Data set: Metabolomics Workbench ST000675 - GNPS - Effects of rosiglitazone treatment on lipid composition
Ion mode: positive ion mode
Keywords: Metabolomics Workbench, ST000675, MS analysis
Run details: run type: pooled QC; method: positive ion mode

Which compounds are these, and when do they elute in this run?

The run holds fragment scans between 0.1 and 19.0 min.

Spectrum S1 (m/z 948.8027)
Abundant (> 30 %): 948.8020 [C61H106NO6+ precursor] | Less abundant (5–30 %): 603.5333 [C39H71O4+], 627.5341 [C41H71O4+], 931.7725 [C61H103O6+ (loss of NH3)] | Low abundance (≤ 5 %): 311.2370 [C22H31O+], 341.3056 [C21H41O3+], 601.5143, 647.4996, 649.5174 [C43H69O4+], 651.5331 [C43H71O4+]
Annotation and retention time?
Level 3: TG 58:8 | C61H102O6 | [M+NH4]+. Sum composition; the individual chains are not resolved. RT = 10.3 min

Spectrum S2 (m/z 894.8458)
Abundant (> 30 %): 579.5333 [C37H71O4+], 607.5660 [C39H75O4+], 894.8479 [C56H112NO6+ precursor] | Less abundant (5–30 %): 593.5494 [C38H73O4+], 621.5828 [C40H77O4+]
Annotation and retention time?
triacylglycerol; TG 53:0; C56H108O6; [M+NH4]+. RT = 11.1 min

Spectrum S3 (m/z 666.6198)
Abundant (> 30 %): 369.3516 [C27H45+], 666.6185 [C45H80NO2+ precursor] | Low abundance (≤ 5 %): 631.5350
What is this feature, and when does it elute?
Lipid: CE 18:2 (C45H76O2, [M+NH4]+). RT = 14.3 min

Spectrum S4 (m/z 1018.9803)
Abundant (> 30 %): 1018.9733 [C65H128NO6+ precursor] | Less abundant (5–30 %): 605.5498 [C39H73O4+], 633.5802 [C41H77O4+], 661.6127 [C43H81O4+], 689.6451 [C45H85O4+], 717.6740 [C47H89O4+], 719.6904 [C47H91O4+] | Low abundance (≤ 5 %): 577.5198 [C37H69O4+], 745.7047 [C49H93O4+]
What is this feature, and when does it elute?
Tentative composition C65H128NO6+. RT = 12.1 min

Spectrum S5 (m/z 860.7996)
Abundant (> 30 %): 563.5413 [C37H71O3+], 587.5432 [C39H71O3+], 860.7905 | Less abundant (5–30 %): 561.5273, 565.5436, 575.5083 [C37H67O4+], 589.5493, 601.5231, 843.7692 | Low abundance (≤ 5 %): 589.5703
Which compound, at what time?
Level 3: C55H102O5 | [M+NH4]+ | TG O-52:3 or isomer. (ether triacylglycerol). RT = 10.8 min

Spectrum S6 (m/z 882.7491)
Abundant (> 30 %): 882.7513 [C56H100NO6+ precursor] | Less abundant (5–30 %): 561.4877 [C36H65O4+], 585.4877 [C38H65O4+], 623.5010 [C41H67O4+], 864.8136, 865.7233 | Low abundance (≤ 5 %): 549.4861 [C35H65O4+], 563.5045 [C36H67O4+], 587.4998, 597.4911 [C39H65O4+]
Identity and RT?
C56H100NO6+; most likely C56H96O6 as [M+NH4]+. No structure assigned. Likely class: Glycerolipids. Estimated probability 0.93. RT = 10.0 min

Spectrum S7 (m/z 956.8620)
Abundant (> 30 %): 956.8636 [C61H114NO6+ precursor] | Less abundant (5–30 %): 599.5015 [C39H67O4+], 657.5831 [C43H77O4+], 659.5954 [C43H79O4+], 661.6119 [C43H81O4+], 939.8376 [C61H111O6+ (loss of NH3)] | Low abundance (≤ 5 %): 601.5162 [C39H69O4+], 607.5657 [C39H75O4+], 655.5637 [C43H75O4+], 683.5997 [C45H79O4+]
Annotation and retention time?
Lipid: TG 58:4 (C61H110O6, [M+NH4]+). RT = 10.9 min

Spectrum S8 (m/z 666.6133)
Abundant (> 30 %): 369.3525 [C27H45+], 666.6190 [C45H80NO2+ precursor]
Annotation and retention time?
Formula only (level 4): ion C45H80NO2+; adduct uncertain. RT = 13.0 min

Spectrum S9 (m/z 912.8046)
Abundant (> 30 %): 912.7971 [C58H106NO6+ precursor] | Less abundant (5–30 %): 591.5344 [C38H71O4+], 894.8607, 895.7740 [C58H103O6+ (loss of NH3)] | Low abundance (≤ 5 %): 565.5183 [C36H69O4+], 613.5192 [C40H69O4+], 625.5138, 630.6270, 632.6314 [C42H82NO2+], 830.7265 [C52H96NO6+ (loss of C6H10)]
Identity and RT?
Ion formula C58H106NO6+; adduct and structure open. Likely class: Glycerolipids. Estimated probability 0.99. RT = 10.5 min

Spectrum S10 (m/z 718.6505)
Abundant (> 30 %): 369.3490, 718.6447 [C49H84NO2+ precursor] | Less abundant (5–30 %): 147.1118, 397.3759, 658.6309 [C47H80N+ (loss of C2H4O2)] | Low abundance (≤ 5 %): 259.2454
Identity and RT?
Fragments are those of a cholesteryl ester. Mass fits CE 22:4, C49H80O2, as [M+NH4]+. RT = 10.8 min

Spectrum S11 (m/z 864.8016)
Abundant (> 30 %): 864.7903 | Less abundant (5–30 %): 88.1133, 551.5021 [C35H67O4+], 577.5192 [C37H69O4+] | Low abundance (≤ 5 %): 549.4904 [C35H65O4+], 579.5465, 583.4679, 591.4924, 605.5472 [C39H73O4+], 847.7260
Which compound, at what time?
Ion formula C54H106NO6+; adduct and structure open. Likely class: Glycerolipids. Estimated probability 0.98. RT = 10.1 min

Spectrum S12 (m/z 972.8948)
Abundant (> 30 %): 972.8934 [C62H118NO6+ precursor] | Less abundant (5–30 %): 601.5234 [C39H69O4+], 603.5339 [C39H71O4+], 673.6094 [C44H81O4+], 675.6276 [C44H83O4+], 699.6364 | Low abundance (≤ 5 %): 575.5057 [C37H67O4+], 677.6394, 847.5312, 955.8541
Annotation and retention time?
Ion formula C62H118NO6+; adduct and structure open. Likely class: Glycerolipids. Estimated probability 1.00. RT = 11.2 min

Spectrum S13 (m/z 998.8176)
Abundant (> 30 %): 998.8220 [C65H108NO6+ precursor] | Less abundant (5–30 %): 651.5314 [C43H71O4+], 653.5548, 981.8163 [C65H107NO5+•] | Low abundance (≤ 5 %): 116.1455, 677.5473 [C45H73O4+], 697.5246 [C47H69O4+], 848.7397 [C60H96O2+•], 893.8497, 981.7690
Annotation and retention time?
Ion formula C65H108NO6+; adduct and structure open. Likely class: Glycerolipids. Estimated probability 0.93. RT = 10.3 min

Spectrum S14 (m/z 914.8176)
Abundant (> 30 %): 603.5353 [C39H71O4+] | Less abundant (5–30 %): 88.1137, 601.5186 [C39H69O4+], 615.4970 [C39H67O5+], 897.7548
Identity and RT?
C58H108NO6+; most likely C58H104O6 as [M+NH4]+. No structure assigned. Likely class: Glycerolipids. Estimated probability 0.99. RT = 9.9 min

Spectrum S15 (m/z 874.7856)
Abundant (> 30 %): 874.7874 [C55H104NO6+ precursor] | Less abundant (5–30 %): 575.5064 [C37H67O4+], 577.5173 [C37H69O4+], 601.5168 [C39H69O4+] | Low abundance (≤ 5 %): 603.5411, 857.7457, 857.7740
What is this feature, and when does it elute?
Level 3: TG 52:3 | C55H100O6 | [M+NH4]+. RT = 13.1 min

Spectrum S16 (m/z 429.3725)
Abundant (> 30 %): 429.3734 [C29H49O2+ precursor] | Less abundant (5–30 %): 165.0909 [C10H13O2+] | Low abundance (≤ 5 %): 88.1136, 149.0940, 163.1119 [C11H15O+], 177.0912 [C11H13O2+], 191.1073 [C12H15O2+], 205.1215 [C13H17O2+], 219.1374 [C14H19O2+], 401.3377
Which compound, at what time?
Ion formula C29H49O2+; adduct and structure open. Likely class: Prenol lipids. Estimated probability 0.99. RT = 11.9 min.
Chance of each structure: Cc1c(C)c2c(c(C)c1O)C=CC(C)(CCCC(C)CCCC(C)CCCC(C)C)O2 as [M+H]+, p=12%; Tocopherylquinone, CC1=C(C)C(=O)C(CCC(C)(O)CCCC(C)CCCC(C)CCCC(C)C)=C(C)C1=O as [M+H-H2O]+, p=9%; Cc1c(C)c2c(c(C)c1O)CCC(C)(CCCC(C)CCCC(C)CCCC(C)(C)O)O2 as [M+H-H2O]+, p=4%; 13-hydroxy-alpha-tocopherol, Cc1c(C)c2c(c(C)c1O)CCC(C)(CCCC(C)CCCC(C)CCCC(C)CO)O2 as [M+H-H2O]+, p=3%; not listed, p=72%
